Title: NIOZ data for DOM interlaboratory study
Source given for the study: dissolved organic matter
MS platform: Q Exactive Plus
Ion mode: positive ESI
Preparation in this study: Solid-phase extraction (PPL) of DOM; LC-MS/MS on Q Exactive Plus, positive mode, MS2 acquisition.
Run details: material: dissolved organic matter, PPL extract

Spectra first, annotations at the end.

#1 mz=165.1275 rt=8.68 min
strong (>30%): 165.1275 [precursor] 147.1169 [C11H15+ (loss of H2O)] 121.1014 [C9H13+ (loss of C2H4O)] 81.0705 [C6H9+ (loss of C5H8O)] 119.0858 [C9H11+ (loss of C2H6O)] 105.0703 [C8H9+ (loss of C3H8O)]
medium (5-30%): 93.0703 [C7H9+ (loss of C4H8O)] 107.0859 [C8H11+ (loss of C3H6O)] 95.0860 [C7H11+ (loss of C4H6O)] 91.0547 [C7H7+ (loss of C4H10O)] 67.0549 [C5H7+ (loss of C6H10O)] 109.0651 [C7H9O+ (loss of C4H8)] 97.0652 [C6H9O+ (loss of C5H8)] 79.0548 [C6H7+ (loss of C5H10O)] 137.0962 [C9H13O+ (loss of C2H4)] 123.0807 [C8H11O+ (loss of C3H6)] 123.1170 [C9H15+ (loss of C2H2O)] 109.1016 [C8H13+ (loss of C3H4O)] 142.0256 83.0497 [C5H7O+ (loss of C6H10)] 95.0496 [C6H7O+ (loss of C5H10)]
weak (<5%): 57.0343 [C3H5O+] 69.0706 [C5H9+ (loss of C6H8O)] 147.0808 69.0342 [C4H5O+ (loss of C7H12)] 119.0362 55.0549 55.0186
#2 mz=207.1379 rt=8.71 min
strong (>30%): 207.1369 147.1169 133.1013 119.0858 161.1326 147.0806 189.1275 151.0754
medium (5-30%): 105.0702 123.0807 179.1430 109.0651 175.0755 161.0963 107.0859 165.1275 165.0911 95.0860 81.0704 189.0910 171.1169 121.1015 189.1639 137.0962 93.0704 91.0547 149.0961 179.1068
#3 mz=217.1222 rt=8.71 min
strong (>30%): 217.1217 [precursor] 157.1013 [C12H13+ (loss of C2H4O2)] 171.1168 [C13H15+ (loss of CH2O2)]
medium (5-30%): 189.1275 [C13H17O+ (loss of CO)] 199.1118 [C14H15O+ (loss of H2O)] 175.1117 [C12H15O+ (loss of C2H2O)] 143.0857 [C11H11+ (loss of C3H6O2)] 189.0909 [C12H13O2+ (loss of C2H4)] 111.0444 [C6H7O2+] 119.0858 [C9H11+ (loss of C5H6O2)] 199.1482 161.0963 [C11H13O+ (loss of C3H4O)] 133.1012 [C10H13+ (loss of C4H4O2)] 145.1013 [C11H13+ (loss of C3H4O2)] 131.0857 [C10H11+ (loss of C4H6O2)] 175.0755 [C11H11O2+ (loss of C3H6)] 69.0705 [C5H9+] 185.0962 [C13H13O+ (loss of CH4O)] 129.0700 [C10H9+ (loss of C4H8O2)] 157.0417 105.0701 [C8H9+] 135.0806 [C9H11O+ (loss of C5H6O)] 159.1170 [C12H15+ (loss of C2H2O2)] 199.0755 147.0806 [C10H11O+ (loss of C4H6O)] 99.0444 [C5H7O2+] 173.1326 [C13H17+ (loss of CO2)] 147.1170 [C11H15+ (loss of C3H2O2)]
#4 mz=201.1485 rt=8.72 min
strong (>30%): 123.1171 [C9H15+ (loss of C2H6O3)] 183.0806 81.0704 [C6H9+]
medium (5-30%): 67.0549 [C5H7+] 173.0962 145.1013 169.0647 173.1325 159.1169 133.1013 [C10H13+ (loss of CH8O3)] 159.0806 151.1119 [C10H15O+ (loss of CH6O2)] 131.0857 [C10H11+ (loss of CH10O3)] 130.1592 155.0855 157.1013 169.1224 [C10H17O2+ (loss of CH4O)] 141.0700 123.0809 [C8H11O+ (loss of C3H10O2)] 95.0859 [C7H11+] 119.0858 [C9H11+ (loss of C2H10O3)] 105.0703 [C8H9+ (loss of C3H12O3)] 183.1154 91.0547 [C7H7+] 145.0649 142.0778 168.0571 186.1042
#5 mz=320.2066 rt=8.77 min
strong (>30%): 239.1277 [C13H19O4+ (loss of C2H11NO2)] 203.1275 [C10H19O4+] 207.1018 [C12H15O3+] 243.1591 [C13H23O4+ (loss of C2H7NO2)] 225.1118 [C12H17O4+ (loss of C3H13NO2)] 211.1328 [C12H19O3+] 179.1068 125.0963 [C8H13O+] 133.1012 [C10H13+]
medium (5-30%): 161.0963 [C11H13O+] 91.0547 [C7H7+] 85.0290 [C4H5O2+] 97.1017 [C7H13+] 189.0915 [C12H13O2+] 271.1546 [C14H23O5+ (loss of CH7NO)] 151.1121 [C10H15O+] 153.0910 [C9H13O2+] 107.0858 [C8H11+] 83.0861 [C6H11+] 136.1118 113.0235 [C5H5O3+] 135.0806 [C9H11O+] 93.0705 [C7H9+] 289.1651 [C14H25O6+ (loss of CH5N)] 67.0548 [C5H7+] 69.0706 [C5H9+] 81.0704 [C6H9+] 119.0853 [C9H11+]
#6 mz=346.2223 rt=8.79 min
strong (>30%): 265.1435 [C15H21O4+ (loss of C2H11NO2)] 237.1486 [C14H21O3+]
medium (5-30%): 247.1330 [C15H19O3+ (loss of C2H13NO3)] 209.1536 [C13H21O2+] 219.1379 [C14H19O2+] 111.0444 [C6H7O2+]
weak (<5%): 201.1278 [C14H17O+] 229.1226 [C15H17O2+] 297.1699 [C16H25O5+ (loss of CH7NO)] 181.1222 [C11H17O2+] 286.1812 220.1337 279.1596 137.0965 81.0706 95.0861 121.1013 173.1324 283.1532 159.1172 163.1114 131.0860
#7 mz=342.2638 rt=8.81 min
strong (>30%): 142.1228 [C8H16NO+] 99.0808 [C6H11O+] 196.1333 [C11H18NO2+] 228.1595 [C12H22NO3+] 71.0862 [C5H11+]
medium (5-30%): 173.1174 [C9H17O3+] 125.0963 [C8H13O+] 193.1225 99.0445 [C5H7O2+] 307.2267 242.1753 [C13H24NO3+] 203.1280 [C10H19O4+] 225.1485 [C13H21O3+] 139.1118 [C9H15O+] 342.2630 [precursor] 156.1383 [C9H18NO+] 97.1016 [C7H13+] 226.1802 [C13H24NO2+] 187.1330 [C10H19O3+] 109.1014 [C8H13+] 140.1434 [C9H18N+] 324.2529 107.0858 [C8H11+] 58.0659 [C3H8N+] 83.0861 [C6H11+] 293.2109 135.0805 [C9H11O+] 155.1064 [C9H15O2+]
#8 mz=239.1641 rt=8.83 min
strong (>30%): 239.1640 [precursor]
medium (5-30%): 109.1015 [C8H13+] 57.0343 [C3H5O+] 197.1535 [C12H21O2+ (loss of C2H2O)] 81.0705 [C6H9+] 119.0858 [C9H11+] 95.0860 [C7H11+] 207.1382 [C13H19O2+ (loss of CH4O)] 161.1325 [C12H17+ (loss of C2H6O3)] 179.1430 [C12H19O+ (loss of C2H4O2)] 211.1691 [C13H23O2+ (loss of CO)] 123.0807 [C8H11O+] 121.1015 [C9H13+] 137.0962 [C9H13O+] 147.1169 [C11H15+ (loss of C3H8O3)] 107.0859 [C8H11+] 165.1275 [C11H17O+ (loss of C3H6O2)] 221.1534 [C14H21O2+ (loss of H2O)] 179.1069 [C11H15O2+ (loss of C3H8O)] 125.0600 [C7H9O2+] 67.0549 [C5H7+] 133.1013 [C10H13+] 105.0703 [C8H9+] 93.0703 [C7H9+] 149.0963 [C10H13O+ (loss of C4H10O2)] 97.0652 [C6H9O+] 125.0962 [C8H13O+] 123.1171 [C9H15+]

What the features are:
1 (165.1275): Ion formula C11H17O+; adduct and structure open. May be an in-source fragment.
2 (207.1379): Unknown.
3 (217.1222): Ion formula C14H17O2+; adduct and structure open.
4 (201.1485): Ion C11H21O3+, likely [M+H]+ of C11H20O3; structure open.
5 (320.2066): Ion C15H30NO6+, likely [M+NH4]+ of C15H26O6; structure open.
6 (346.2223): Ion C17H32NO6+, likely [M+NH4]+ of C17H28O6; structure open.
7 (342.2638): Ion formula probably C19H36NO4+.
8 (239.1641): Ion formula C14H23O3+; adduct and structure open.
